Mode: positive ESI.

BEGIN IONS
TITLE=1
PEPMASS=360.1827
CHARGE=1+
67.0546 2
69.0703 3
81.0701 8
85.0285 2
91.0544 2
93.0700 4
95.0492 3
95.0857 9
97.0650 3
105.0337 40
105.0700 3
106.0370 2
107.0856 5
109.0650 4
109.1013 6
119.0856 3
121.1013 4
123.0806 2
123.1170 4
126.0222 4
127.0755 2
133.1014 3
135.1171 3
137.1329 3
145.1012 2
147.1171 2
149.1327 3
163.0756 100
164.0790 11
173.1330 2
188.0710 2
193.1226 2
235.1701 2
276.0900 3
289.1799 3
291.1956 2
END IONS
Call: C20H26NO5+; most likely C20H22O5 as [M+NH4]+. No structure assigned. Class: Benzene and substituted derivatives. Estimated probability 0.96. RT = 196 s.
Fragment ions: 81.0701 C6H9+ | 95.0857 C7H11+ | 105.0337 C7H5O+ | 107.0856 C8H11+ | 109.1013 C8H13+ | 121.1013 C9H13+ | 163.0756 C10H11O2+
Possible structures for C20H22O5 [M+NH4]+ (probability): Di(propylene glycol) dibenzoate, CC(COCC(C)OC(=O)c1ccccc1)OC(=O)c1ccccc1 (30%) | 2-(2-benzoyloxypropoxy)propyl benzoate, CC(COC(=O)c1ccccc1)OCC(C)OC(=O)c1ccccc1 (15%) | 2-(1-benzoyloxypropan-2-yloxy)propyl benzoate, CC(COC(=O)c1ccccc1)OC(C)COC(=O)c1ccccc1 (6%) | 3-(3-benzoyloxypropoxy)propyl benzoate, O=C(OCCCOCCCOC(=O)c1ccccc1)c1ccccc1 (5%) | other (44%)

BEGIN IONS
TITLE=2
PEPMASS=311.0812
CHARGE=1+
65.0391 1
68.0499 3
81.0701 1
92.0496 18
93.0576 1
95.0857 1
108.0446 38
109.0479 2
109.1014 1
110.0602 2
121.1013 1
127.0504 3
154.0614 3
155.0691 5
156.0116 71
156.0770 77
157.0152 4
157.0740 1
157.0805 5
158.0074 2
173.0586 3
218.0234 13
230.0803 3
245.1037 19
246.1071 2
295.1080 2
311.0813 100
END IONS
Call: C12H14N4O4S, seen as [M+H]+. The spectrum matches Sulfadimethoxine, COc1cc(NS(=O)(=O)c2ccc(N)cc2)nc(OC)n1 (MSI level 2). Alternative with the same formula: Sulfadoxine (COc1ncnc(NS(=O)(=O)c2ccc(N)cc2)c1OC). RT = 196 s.
Fragment ions: 65.0391 C5H5+ | 92.0496 C6H6N+ | 108.0446 C6H6NO+ | 110.0602 C6H8NO+ | 127.0504 C5H7N2O2+ | 154.0614 C6H8N3O2+ | 156.0116 C6H6NO2S+ | 156.0770 C6H10N3O2+ | 218.0234 C6H8N3O4S+ | 245.1037 C12H13N4O2+ | 311.0813 C12H15N4O4S+ (precursor)

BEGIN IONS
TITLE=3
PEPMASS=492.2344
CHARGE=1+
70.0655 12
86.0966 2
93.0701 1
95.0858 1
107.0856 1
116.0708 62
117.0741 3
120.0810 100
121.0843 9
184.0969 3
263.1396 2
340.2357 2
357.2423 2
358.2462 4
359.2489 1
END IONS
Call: C24H34N3O8+; most likely C24H33N3O8 as [M+H]+. No structure assigned. Class: Carboxylic acids and derivatives. Estimated probability 0.99. RT = 197 s.
Fragment ions: 70.0655 C4H8N+ | 116.0708 C5H10NO2+ | 120.0810 C8H10N+

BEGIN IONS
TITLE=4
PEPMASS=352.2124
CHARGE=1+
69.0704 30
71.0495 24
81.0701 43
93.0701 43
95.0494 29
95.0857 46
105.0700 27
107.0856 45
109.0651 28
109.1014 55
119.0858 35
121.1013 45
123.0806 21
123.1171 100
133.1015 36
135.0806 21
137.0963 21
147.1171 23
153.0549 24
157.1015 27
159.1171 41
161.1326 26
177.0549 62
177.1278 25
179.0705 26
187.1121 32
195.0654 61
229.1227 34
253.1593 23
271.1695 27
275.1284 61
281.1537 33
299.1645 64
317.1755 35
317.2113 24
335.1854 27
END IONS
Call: C19H30NO5+; most likely C19H26O5 as [M+NH4]+. No structure assigned. Estimated probability 0.98. RT = 199 s.
Fragment ions: 69.0704 C5H9+ | 71.0495 C4H7O+ | 81.0701 C6H9+ | 93.0701 C7H9+ | 95.0494 C6H7O+ | 95.0857 C7H11+ | 105.0700 C8H9+ | 107.0856 C8H11+ | 109.0651 C7H9O+ | 109.1014 C8H13+ | 119.0858 C9H11+ | 121.1013 C9H13+ | 123.0806 C8H11O+ | 123.1171 C9H15+ | 133.1015 C10H13+ | 135.0806 C9H11O+ | 137.0963 C9H13O+ | 147.1171 C11H15+ | 153.0549 C8H9O3+ | 157.1015 C12H13+ | 159.1171 C12H15+ | 161.1326 C12H17+ | 177.0549 C10H9O3+ | 177.1278 C12H17O+ | 179.0705 C10H11O3+ | 187.1121 C13H15O+ | 195.0654 C10H11O4+ | 253.1593 C18H21O+ | 271.1695 C18H23O2+ | 275.1284 C16H19O4+ | 281.1537 C19H21O2+ | 299.1645 C19H23O3+ | 317.1755 C19H25O4+ | 335.1854 C19H27O5+

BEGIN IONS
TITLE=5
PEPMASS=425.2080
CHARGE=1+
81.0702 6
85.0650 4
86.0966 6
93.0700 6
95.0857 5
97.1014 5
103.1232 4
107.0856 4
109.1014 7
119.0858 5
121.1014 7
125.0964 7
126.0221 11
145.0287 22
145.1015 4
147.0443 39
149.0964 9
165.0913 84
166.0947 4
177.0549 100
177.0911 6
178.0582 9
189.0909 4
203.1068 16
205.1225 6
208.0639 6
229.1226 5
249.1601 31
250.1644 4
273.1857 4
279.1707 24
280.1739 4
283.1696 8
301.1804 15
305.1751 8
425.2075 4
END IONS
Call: C24H29N2O5+; most likely C24H28N2O5 as [M+H]+. No structure assigned. Class: Cinnamic acids and derivatives. Estimated probability 1.00. RT = 200 s.
Fragment ions: 81.0702 C6H9+ | 85.0650 C5H9O+ | 86.0966 C5H12N+ | 93.0700 C7H9+ | 95.0857 C7H11+ | 97.1014 C7H13+ | 103.1232 C5H15N2+ | 109.1014 C8H13+ | 119.0858 C9H11+ | 121.1014 C9H13+ | 125.0964 C8H13O+ | 145.0287 C9H5O2+ | 145.1015 C11H13+ | 147.0443 C9H7O2+ | 149.0964 C10H13O+ | 165.0913 C10H13O2+ | 177.0549 C10H9O3+ | 177.0911 C11H13O2+ | 189.0909 C12H13O2+ | 203.1068 C13H15O2+ | 205.1225 C13H17O2+ | 229.1226 C15H17O2+ | 249.1601 C14H21N2O2+ | 273.1857 C18H25O2+ | 279.1707 C15H23N2O3+ | 283.1696 C19H23O2+ | 301.1804 C19H25O3+ | 305.1751 C18H25O4+ | 425.2075 C24H29N2O5+ (precursor)
Possible structures for C24H28N2O5 [M+H]+ (probability): COc1cc(C=CC(=O)NCCCCCNC(=O)C=Cc2ccc(O)cc2)ccc1O (in silico) (21%) | other (79%)

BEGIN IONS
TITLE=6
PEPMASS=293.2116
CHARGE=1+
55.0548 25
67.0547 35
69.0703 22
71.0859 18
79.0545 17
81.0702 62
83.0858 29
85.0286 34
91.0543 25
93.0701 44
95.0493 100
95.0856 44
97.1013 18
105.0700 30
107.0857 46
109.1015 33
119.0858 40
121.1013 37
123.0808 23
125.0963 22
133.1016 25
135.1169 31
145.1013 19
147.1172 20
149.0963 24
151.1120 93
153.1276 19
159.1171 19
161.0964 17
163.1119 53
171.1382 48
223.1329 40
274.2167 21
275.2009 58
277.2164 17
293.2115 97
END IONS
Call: The ion is C18H29O3+. Estimated probability 1.00. RT = 202 s.
Fragment ions: 55.0548 C4H7+ | 67.0547 C5H7+ | 69.0703 C5H9+ | 71.0859 C5H11+ | 79.0545 C6H7+ | 81.0702 C6H9+ | 83.0858 C6H11+ | 85.0286 C4H5O2+ | 91.0543 C7H7+ | 93.0701 C7H9+ | 95.0493 C6H7O+ | 95.0856 C7H11+ | 97.1013 C7H13+ | 105.0700 C8H9+ | 107.0857 C8H11+ | 109.1015 C8H13+ | 119.0858 C9H11+ | 121.1013 C9H13+ | 123.0808 C8H11O+ | 125.0963 C8H13O+ | 133.1016 C10H13+ | 135.1169 C10H15+ | 145.1013 C11H13+ | 147.1172 C11H15+ | 149.0963 C10H13O+ | 151.1120 C10H15O+ | 153.1276 C10H17O+ | 159.1171 C12H15+ | 161.0964 C11H13O+ | 163.1119 C11H15O+ | 171.1382 C10H19O2+ | 223.1329 C13H19O3+ | 275.2009 C18H27O2+ | 293.2115 C18H29O3+ (precursor)

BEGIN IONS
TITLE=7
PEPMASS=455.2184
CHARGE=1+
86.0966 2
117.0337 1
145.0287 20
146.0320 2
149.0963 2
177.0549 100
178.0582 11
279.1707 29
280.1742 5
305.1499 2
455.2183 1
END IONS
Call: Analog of Diferuloyl putrescine (COc1cc(C=CC(=O)NCCCCNC(=O)C=Cc2ccc(O)c(OC)c2)ccc1O); mass difference +14.0157, +CH2. 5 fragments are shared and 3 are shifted. Formula C25H30N2O6, [M+H]+. Reads as one more CH2 (methylated form or homolog). The formula is firmer than the structure. RT = 202 s.
Fragment ions: 117.0337 C8H5O+ | 145.0287 C9H5O2+ | 177.0549 C10H9O3+ | 279.1707 C15H23N2O3+ | 305.1499 C16H21N2O4+ | 455.2183 C25H31N2O6+ (precursor)

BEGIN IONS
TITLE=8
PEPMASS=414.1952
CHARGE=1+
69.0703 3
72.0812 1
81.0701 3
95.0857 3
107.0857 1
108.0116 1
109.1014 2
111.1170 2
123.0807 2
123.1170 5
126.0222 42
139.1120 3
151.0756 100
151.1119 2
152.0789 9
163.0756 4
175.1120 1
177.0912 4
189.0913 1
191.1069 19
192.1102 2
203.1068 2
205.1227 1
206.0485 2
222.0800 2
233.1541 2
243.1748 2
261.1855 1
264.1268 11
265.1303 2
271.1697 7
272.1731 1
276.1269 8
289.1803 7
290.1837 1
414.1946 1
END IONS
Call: C20H32NO6S+; most likely C20H31NO6S as [M+H]+. No structure assigned. Class: Benzopyrans. Estimated probability 0.99. RT = 204 s.
Fragment ions: 123.1170 C9H15+ | 126.0222 C2H8NO3S+ | 151.0756 C9H11O2+ | 163.0756 C10H11O2+ | 191.1069 C12H15O2+ | 264.1268 C11H22NO4S+ | 271.1697 C18H23O2+ | 276.1269 C12H22NO4S+ | 289.1803 C18H25O3+ | 414.1946 C20H32NO6S+ (precursor)
Possible structures for C20H31NO6S [M+H]+ (probability): Cc1c(O)cc2c(c1C)OC(C)(CCCC(C)C(=O)NCCS(=O)(=O)O)CC2 (in silico) (21%) | other (79%)

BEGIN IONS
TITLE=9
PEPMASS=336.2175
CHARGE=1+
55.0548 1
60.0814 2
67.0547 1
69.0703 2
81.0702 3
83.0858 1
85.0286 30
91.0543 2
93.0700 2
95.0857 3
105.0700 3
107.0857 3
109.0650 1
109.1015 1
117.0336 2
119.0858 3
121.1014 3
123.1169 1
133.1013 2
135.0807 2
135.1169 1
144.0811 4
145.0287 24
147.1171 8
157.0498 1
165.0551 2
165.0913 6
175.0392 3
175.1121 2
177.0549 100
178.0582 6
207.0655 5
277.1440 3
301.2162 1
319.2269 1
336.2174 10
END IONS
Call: Tentative composition C19H30NO4+. Estimated probability 0.70. RT = 205 s.
Fragment ions: 85.0286 C4H5O2+ | 145.0287 C9H5O2+ | 147.1171 C11H15+ | 165.0913 C10H13O2+ | 177.0549 C10H9O3+ | 207.0655 C11H11O4+ | 336.2174 C19H30NO4+ (precursor)

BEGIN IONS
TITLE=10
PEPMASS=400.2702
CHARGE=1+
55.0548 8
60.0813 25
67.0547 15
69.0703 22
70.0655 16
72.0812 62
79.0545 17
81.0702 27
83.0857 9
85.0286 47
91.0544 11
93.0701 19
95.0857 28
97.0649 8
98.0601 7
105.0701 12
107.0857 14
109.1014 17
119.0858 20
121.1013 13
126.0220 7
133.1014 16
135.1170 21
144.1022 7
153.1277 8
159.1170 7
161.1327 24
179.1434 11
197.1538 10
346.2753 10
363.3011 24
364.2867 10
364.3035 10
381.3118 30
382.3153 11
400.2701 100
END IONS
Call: Level 3: CAR 14:2;O2 | C21H37NO6 | [M+H]+. RT = 206 s.
Fragment ions: 55.0548 C4H7+ | 60.0813 C3H10N+ | 67.0547 C5H7+ | 69.0703 C5H9+ | 70.0655 C4H8N+ | 72.0812 C4H10N+ | 79.0545 C6H7+ | 81.0702 C6H9+ | 83.0857 C6H11+ | 85.0286 C4H5O2+ | 91.0544 C7H7+ | 93.0701 C7H9+ | 95.0857 C7H11+ | 97.0649 C6H9O+ | 98.0601 C5H8NO+ | 105.0701 C8H9+ | 107.0857 C8H11+ | 109.1014 C8H13+ | 119.0858 C9H11+ | 121.1013 C9H13+ | 133.1014 C10H13+ | 135.1170 C10H15+ | 144.1022 C7H14NO2+ | 153.1277 C10H17O+ | 159.1170 C12H15+ | 161.1327 C12H17+ | 179.1434 C12H19O+ | 197.1538 C12H21O2+ | 400.2701 C21H38NO6+ (precursor)

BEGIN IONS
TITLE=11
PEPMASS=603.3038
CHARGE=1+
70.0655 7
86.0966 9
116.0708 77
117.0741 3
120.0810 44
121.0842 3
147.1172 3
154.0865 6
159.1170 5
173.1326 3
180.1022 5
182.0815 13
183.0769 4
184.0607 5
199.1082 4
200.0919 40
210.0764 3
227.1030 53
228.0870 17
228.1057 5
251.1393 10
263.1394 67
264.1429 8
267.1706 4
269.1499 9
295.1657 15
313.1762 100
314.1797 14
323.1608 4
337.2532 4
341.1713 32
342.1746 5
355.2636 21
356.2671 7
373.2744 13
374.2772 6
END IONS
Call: C30H43N4O9+; most likely C30H42N4O9 as [M+H]+. No structure assigned. Estimated probability 0.94. RT = 206 s.
Fragment ions: 70.0655 C4H8N+ | 86.0966 C5H12N+ | 116.0708 C5H10NO2+ | 120.0810 C8H10N+ | 154.0865 C8H12NO2+ | 159.1170 C12H15+ | 180.1022 C10H14NO2+ | 182.0815 C9H12NO3+ | 183.0769 C8H11N2O3+ | 184.0607 C8H10NO4+ | 199.1082 C9H15N2O3+ | 200.0919 C9H14NO4+ | 227.1030 C10H15N2O4+ | 228.0870 C10H14NO5+ | 251.1393 C13H19N2O3+ | 263.1394 C14H19N2O3+ | 269.1499 C13H21N2O4+ | 295.1657 C15H23N2O4+ | 313.1762 C15H25N2O5+ | 341.1713 C16H25N2O6+ | 355.2636 C24H35O2+ | 373.2744 C24H37O3+

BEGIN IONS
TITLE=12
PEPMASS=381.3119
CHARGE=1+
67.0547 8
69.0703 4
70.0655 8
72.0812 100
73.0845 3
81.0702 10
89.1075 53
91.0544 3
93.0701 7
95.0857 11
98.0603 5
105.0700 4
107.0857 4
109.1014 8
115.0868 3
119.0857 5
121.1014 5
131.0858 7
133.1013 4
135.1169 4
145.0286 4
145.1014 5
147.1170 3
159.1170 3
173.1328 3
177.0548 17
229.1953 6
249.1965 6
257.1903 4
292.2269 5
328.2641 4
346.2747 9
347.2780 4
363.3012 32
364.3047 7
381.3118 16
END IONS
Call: The ion is C22H41N2O3+. Estimated probability 1.00. RT = 209 s.
Fragment ions: 67.0547 C5H7+ | 70.0655 C4H8N+ | 72.0812 C4H10N+ | 81.0702 C6H9+ | 89.1075 C4H13N2+ | 93.0701 C7H9+ | 95.0857 C7H11+ | 98.0603 C5H8NO+ | 105.0700 C8H9+ | 107.0857 C8H11+ | 109.1014 C8H13+ | 119.0857 C9H11+ | 121.1014 C9H13+ | 131.0858 C10H11+ | 133.1013 C10H13+ | 135.1169 C10H15+ | 145.1014 C11H13+ | 177.0548 C10H9O3+ | 249.1965 C15H25N2O+ | 292.2269 C18H30NO2+ | 328.2641 C22H34NO+ | 346.2747 C22H36NO2+ | 363.3012 C22H39N2O2+ | 381.3118 C22H41N2O3+ (precursor)

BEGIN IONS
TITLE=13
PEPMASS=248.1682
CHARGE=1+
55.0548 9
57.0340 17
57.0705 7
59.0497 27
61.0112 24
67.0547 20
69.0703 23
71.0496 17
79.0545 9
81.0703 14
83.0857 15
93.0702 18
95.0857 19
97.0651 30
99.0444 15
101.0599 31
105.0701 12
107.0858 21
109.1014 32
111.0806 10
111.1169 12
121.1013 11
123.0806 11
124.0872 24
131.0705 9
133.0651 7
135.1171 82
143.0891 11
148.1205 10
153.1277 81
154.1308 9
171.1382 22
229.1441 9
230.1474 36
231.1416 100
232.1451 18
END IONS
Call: The ion is C12H26NO2S+. Estimated probability 0.98. RT = 210 s.
Fragment ions: 55.0548 C4H7+ | 57.0340 C3H5O+ | 57.0705 C4H9+ | 59.0497 C3H7O+ | 61.0112 C2H5S+ | 67.0547 C5H7+ | 69.0703 C5H9+ | 71.0496 C4H7O+ | 79.0545 C6H7+ | 81.0703 C6H9+ | 83.0857 C6H11+ | 93.0702 C7H9+ | 95.0857 C7H11+ | 97.0651 C6H9O+ | 99.0444 C5H7O2+ | 101.0599 C5H9O2+ | 105.0701 C8H9+ | 107.0858 C8H11+ | 109.1014 C8H13+ | 111.0806 C7H11O+ | 111.1169 C8H15+ | 121.1013 C9H13+ | 123.0806 C8H11O+ | 135.1171 C10H15+ | 143.0891 C8H15S+ | 153.1277 C10H17O+ | 171.1382 C10H19O2+ | 231.1416 C12H23O2S+

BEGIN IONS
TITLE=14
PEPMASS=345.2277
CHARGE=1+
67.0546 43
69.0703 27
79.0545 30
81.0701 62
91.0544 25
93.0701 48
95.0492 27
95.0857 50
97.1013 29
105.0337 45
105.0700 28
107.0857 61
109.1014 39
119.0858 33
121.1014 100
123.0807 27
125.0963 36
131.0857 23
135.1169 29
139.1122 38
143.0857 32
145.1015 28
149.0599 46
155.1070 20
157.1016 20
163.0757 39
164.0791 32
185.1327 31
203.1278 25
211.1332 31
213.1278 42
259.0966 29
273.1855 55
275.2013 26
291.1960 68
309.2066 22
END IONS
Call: C18H33O6+; most likely C18H32O6 as [M+H]+. No structure assigned. Estimated probability 0.93. RT = 211 s.
Fragment ions: 67.0546 C5H7+ | 69.0703 C5H9+ | 79.0545 C6H7+ | 81.0701 C6H9+ | 91.0544 C7H7+ | 93.0701 C7H9+ | 95.0492 C6H7O+ | 95.0857 C7H11+ | 97.1013 C7H13+ | 105.0337 C7H5O+ | 105.0700 C8H9+ | 107.0857 C8H11+ | 109.1014 C8H13+ | 119.0858 C9H11+ | 121.1014 C9H13+ | 123.0807 C8H11O+ | 125.0963 C8H13O+ | 131.0857 C10H11+ | 135.1169 C10H15+ | 139.1122 C9H15O+ | 143.0857 C11H11+ | 145.1015 C11H13+ | 149.0599 C9H9O2+ | 155.1070 C9H15O2+ | 157.1016 C12H13+ | 163.0757 C10H11O2+ | 185.1327 C14H17+ | 203.1278 C10H19O4+ | 211.1332 C12H19O3+ | 213.1278 C15H17O+ | 273.1855 C18H25O2+ | 291.1960 C18H27O3+ | 309.2066 C18H29O4+
Possible structures for C18H32O6 [M+H]+ (probability): delta14-9-PhytoF, CCC(O)C=CC(O)C1CC(O)C(CCCCCCCC(=O)O)O1 (13%) | FA 18:2+4O, CCC(O)C1CC(O)C(C=CC(O)CCCCCCCC(=O)O)O1 (8%) | delta10-13-PhytoF, CCC1OC(C(O)C=CC(O)CCCCCCCC(=O)O)CC1O (6%) | delta14-10-PhytoF, CCC(O)C=CC1OC(C(O)CCCCCCCC(=O)O)CC1O (4%) | other (69%)

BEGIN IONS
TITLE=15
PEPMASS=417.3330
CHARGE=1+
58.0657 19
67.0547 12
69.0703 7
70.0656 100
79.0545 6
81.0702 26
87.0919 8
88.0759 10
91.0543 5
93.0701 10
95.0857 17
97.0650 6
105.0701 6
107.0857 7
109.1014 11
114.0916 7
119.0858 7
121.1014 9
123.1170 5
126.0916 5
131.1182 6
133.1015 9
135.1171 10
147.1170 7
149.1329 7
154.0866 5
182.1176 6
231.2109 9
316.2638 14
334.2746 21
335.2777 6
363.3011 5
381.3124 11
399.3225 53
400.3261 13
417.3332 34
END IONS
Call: Tentative composition C22H45N2O5+. Another ion of the same compound would help confirm this. Estimated probability 0.51. RT = 215 s.
Fragment ions: 58.0657 C3H8N+ | 67.0547 C5H7+ | 69.0703 C5H9+ | 70.0656 C4H8N+ | 79.0545 C6H7+ | 81.0702 C6H9+ | 87.0919 C4H11N2+ | 88.0759 C4H10NO+ | 91.0543 C7H7+ | 93.0701 C7H9+ | 95.0857 C7H11+ | 97.0650 C6H9O+ | 105.0701 C8H9+ | 107.0857 C8H11+ | 109.1014 C8H13+ | 114.0916 C6H12NO+ | 119.0858 C9H11+ | 121.1014 C9H13+ | 123.1170 C9H15+ | 126.0916 C7H12NO+ | 131.1182 C6H15N2O+ | 133.1015 C10H13+ | 135.1171 C10H15+ | 147.1170 C11H15+ | 149.1329 C11H17+ | 154.0866 C8H12NO2+ | 182.1176 C10H16NO2+ | 316.2638 C21H34NO+ | 334.2746 C21H36NO2+ | 363.3011 C22H39N2O2+ | 381.3124 C22H41N2O3+ | 399.3225 C22H43N2O4+ | 417.3332 C22H45N2O5+ (precursor)

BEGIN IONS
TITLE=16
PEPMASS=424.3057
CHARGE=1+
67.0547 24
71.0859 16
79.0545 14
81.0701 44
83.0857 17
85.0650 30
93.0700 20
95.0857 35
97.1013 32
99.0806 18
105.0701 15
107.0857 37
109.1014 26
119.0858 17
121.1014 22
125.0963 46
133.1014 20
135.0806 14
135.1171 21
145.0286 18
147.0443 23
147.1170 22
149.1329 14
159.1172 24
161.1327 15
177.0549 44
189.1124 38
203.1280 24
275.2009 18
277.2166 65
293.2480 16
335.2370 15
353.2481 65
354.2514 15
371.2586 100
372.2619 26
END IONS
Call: The ion is C24H42NO5+. Estimated probability 0.99. RT = 216 s.
Fragment ions: 67.0547 C5H7+ | 71.0859 C5H11+ | 79.0545 C6H7+ | 81.0701 C6H9+ | 83.0857 C6H11+ | 85.0650 C5H9O+ | 93.0700 C7H9+ | 95.0857 C7H11+ | 97.1013 C7H13+ | 99.0806 C6H11O+ | 105.0701 C8H9+ | 107.0857 C8H11+ | 109.1014 C8H13+ | 119.0858 C9H11+ | 121.1014 C9H13+ | 125.0963 C8H13O+ | 133.1014 C10H13+ | 135.0806 C9H11O+ | 135.1171 C10H15+ | 145.0286 C9H5O2+ | 147.0443 C9H7O2+ | 147.1170 C11H15+ | 149.1329 C11H17+ | 159.1172 C12H15+ | 161.1327 C12H17+ | 177.0549 C10H9O3+ | 189.1124 C9H17O4+ | 203.1280 C10H19O4+ | 275.2009 C18H27O2+ | 277.2166 C18H29O2+ | 293.2480 C19H33O2+ | 335.2370 C24H31O+ | 353.2481 C24H33O2+ | 371.2586 C24H35O3+

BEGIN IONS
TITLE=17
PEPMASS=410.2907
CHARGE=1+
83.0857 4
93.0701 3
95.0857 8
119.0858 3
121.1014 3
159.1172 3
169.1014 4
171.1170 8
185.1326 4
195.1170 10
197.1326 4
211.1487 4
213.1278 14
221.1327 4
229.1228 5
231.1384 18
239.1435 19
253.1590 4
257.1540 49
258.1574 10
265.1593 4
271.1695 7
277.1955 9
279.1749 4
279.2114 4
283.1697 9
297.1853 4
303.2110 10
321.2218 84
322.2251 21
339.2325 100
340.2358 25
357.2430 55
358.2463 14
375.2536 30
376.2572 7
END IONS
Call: C23H40NO5+; most likely C23H36O5 as [M+NH4]+. No structure assigned. Class: Steroids and steroid derivatives. Estimated probability 0.96. RT = 216 s.
Fragment ions: 95.0857 C7H11+ | 169.1014 C13H13+ | 171.1170 C13H15+ | 185.1326 C14H17+ | 195.1170 C15H15+ | 213.1278 C15H17O+ | 277.1955 C21H25+ | 279.1749 C20H23O+ | 297.1853 C20H25O2+ | 321.2218 C23H29O+ | 339.2325 C23H31O2+ | 357.2430 C23H33O3+ | 375.2536 C23H35O4+
Possible structures for C23H36O5 [M+NH4]+ (probability): CC(CC(=O)O)C1CCC2C3C(=O)CC4CC(O)CCC4(C)C3CC(O)C12C (48%) | CC12CCC(O)CC1CC(=O)C1C2CC(O)C2(C)C(CCCC(=O)O)CCC12 (5%) | CC(CCC(=O)O)C1CCC2C3C(O)CC4CC(O)CCC4(C)C3CC3OC312 (4%) | other (43%)

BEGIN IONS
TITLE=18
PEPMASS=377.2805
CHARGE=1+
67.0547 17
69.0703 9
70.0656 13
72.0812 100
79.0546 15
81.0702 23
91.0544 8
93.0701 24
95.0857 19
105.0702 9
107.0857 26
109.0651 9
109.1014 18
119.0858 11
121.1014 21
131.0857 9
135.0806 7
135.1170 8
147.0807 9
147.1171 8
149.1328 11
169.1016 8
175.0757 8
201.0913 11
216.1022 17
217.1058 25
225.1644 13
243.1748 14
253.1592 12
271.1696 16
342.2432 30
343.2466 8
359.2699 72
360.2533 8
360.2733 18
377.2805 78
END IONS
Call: The ion is C22H37N2O3+. Estimated probability 0.99. RT = 217 s.
Fragment ions: 67.0547 C5H7+ | 69.0703 C5H9+ | 70.0656 C4H8N+ | 72.0812 C4H10N+ | 79.0546 C6H7+ | 81.0702 C6H9+ | 91.0544 C7H7+ | 93.0701 C7H9+ | 95.0857 C7H11+ | 105.0702 C8H9+ | 107.0857 C8H11+ | 109.0651 C7H9O+ | 109.1014 C8H13+ | 119.0858 C9H11+ | 121.1014 C9H13+ | 131.0857 C10H11+ | 135.0806 C9H11O+ | 135.1170 C10H15+ | 147.0807 C10H11O+ | 147.1171 C11H15+ | 149.1328 C11H17+ | 169.1016 C13H13+ | 175.0757 C11H11O2+ | 201.0913 C13H13O2+ | 243.1748 C17H23O+ | 342.2432 C22H32NO2+ | 359.2699 C22H35N2O2+ | 360.2533 C22H34NO3+ | 377.2805 C22H37N2O3+ (precursor)

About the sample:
Species: Mus musculus
Acquired on: Q Exactive
Method: C18 positive mode DDA Q Exactive
Material: feces
Project: Maternal Infant Mouse Antibiotics
Keywords: antibiotics, milk
Accession: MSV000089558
